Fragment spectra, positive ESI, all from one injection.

{"spectrum": "F1", "prec_mz": 346.0653, "precursor_charge": "1+", "peak_list": [[43.0295,36],[56.0486,66,"C3H6N+"],[58.9950,100,"C2H3S+"],[67.0406,76],[68.0484,160,"C4H6N+"],[69.0451,90,"C3H5N2+"],[71.9905,69,"C2H2NS+"],[73.0103,37],[74.0060,69,"C2H4NS+"],[82.0283,45,"C4H4NO+"],[83.9901,83,"C3H2NS+"],[84.0810,45,"C5H10N+"],[85.0102,195,"C4H5S+"],[85.0396,304,"C3H5N2O+"],[86.0050,188,"C3H4NS+"],[86.9910,57],[99.0004,199,"C3H3N2S+"],[100.0213,523,"C4H6NS+"],[102.0372,92,"C4H8NS+"],[105.0018,36],[110.0477,35],[113.9995,36],[125.0037,468,"C4H3N3S+•"],[126.0116,999,"C4H4N3S+"],[127.0178,42],[140.9984,36],[143.0277,96,"C5H7N2OS+"],[156.0234,96]]}
Annotation: C11H16N5O4S2+; most likely C11H15N5O4S2 as [M+H]+. No structure assigned. Eluted at 5.2 min.
Candidates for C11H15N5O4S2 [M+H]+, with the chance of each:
CON=C(C(=O)NCC1NC(C(=O)O)CS1)c1csc(N)n1 (in silico), p=0.15
something else, p=0.85

{"spectrum": "F2", "prec_mz": 245.0710, "precursor_charge": "1+", "peak_list": [[42.0334,599,"C2H4N+"],[43.0282,92],[43.0550,56,"C3H7+"],[44.0491,77,"C2H6N+"],[44.9794,305,"CHS+"],[45.0332,68,"C2H5O+"],[46.9744,73],[55.0288,583,"C2H3N2+"],[56.9793,178,"C2HS+"],[58.9954,45,"C2H3S+"],[60.0446,98,"C2H6NO+"],[68.0368,85],[69.0688,93,"C5H9+"],[70.0287,999,"C3H4NO+"],[70.0658,193,"C4H8N+"],[71.9895,441,"C2H2NS+"],[79.0549,58,"C6H7+"],[82.9803,65,"H3O3S+"],[83.9901,348,"C3H2NS+"],[86.0613,55],[86.0961,58,"C5H12N+"],[91.0551,51],[97.9949,55],[99.0009,653,"C3H3N2S+"],[125.0043,542],[126.0117,907,"C4H4N3S+"],[127.0008,67],[172.0210,50]]}
Annotation: C8H13N4O3S+; most likely C8H12N4O3S as [M+H]+. No structure assigned. Eluted at 6.2 min.
Candidates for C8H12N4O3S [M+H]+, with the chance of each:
CON=C(C(=O)NCCO)c1csc(N)n1, p=0.46
something else, p=0.54

{"spectrum": "F3", "prec_mz": 346.0653, "precursor_charge": "1+", "peak_list": [[85.0105,49,"C4H5S+"],[85.0395,101,"C3H5N2O+"],[100.0217,198,"C4H6NS+"],[102.0371,174,"C4H8NS+"],[111.0544,55,"C5H7N2O+"],[125.0038,21],[126.0116,760,"C4H4N3S+"],[140.9974,25],[143.0272,285,"C5H7N2OS+"],[146.0270,47,"C5H8NO2S+"],[156.0225,76,"C5H6N3OS+"],[183.0346,23],[192.0342,22],[195.0338,45,"C7H7N4OS+"],[196.0552,37],[201.0441,999,"C6H9N4O2S+"],[221.0496,28],[255.0376,51],[268.0860,27],[299.0268,56,"C10H11N4O3S2+ (loss of CH5NO)"],[346.0639,26,"C11H16N5O4S2+ (precursor)"]]}
Annotation: C11H16N5O4S2+; most likely C11H15N5O4S2 as [M+H]+. No structure assigned. Class: Carboxylic acids and derivatives. Eluted at 7.8 min.
Candidates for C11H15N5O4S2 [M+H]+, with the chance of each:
CON=C(C(=O)NCC1NC(C(=O)O)CS1)c1csc(N)n1 (in silico), p=0.18
something else, p=0.82

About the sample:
Organism: Mus musculus
MS platform: Agilent 6545 series quadrupole
Material: feces
Mouse group: C
Time: day 7
Strain: C57BL/6
Dataset: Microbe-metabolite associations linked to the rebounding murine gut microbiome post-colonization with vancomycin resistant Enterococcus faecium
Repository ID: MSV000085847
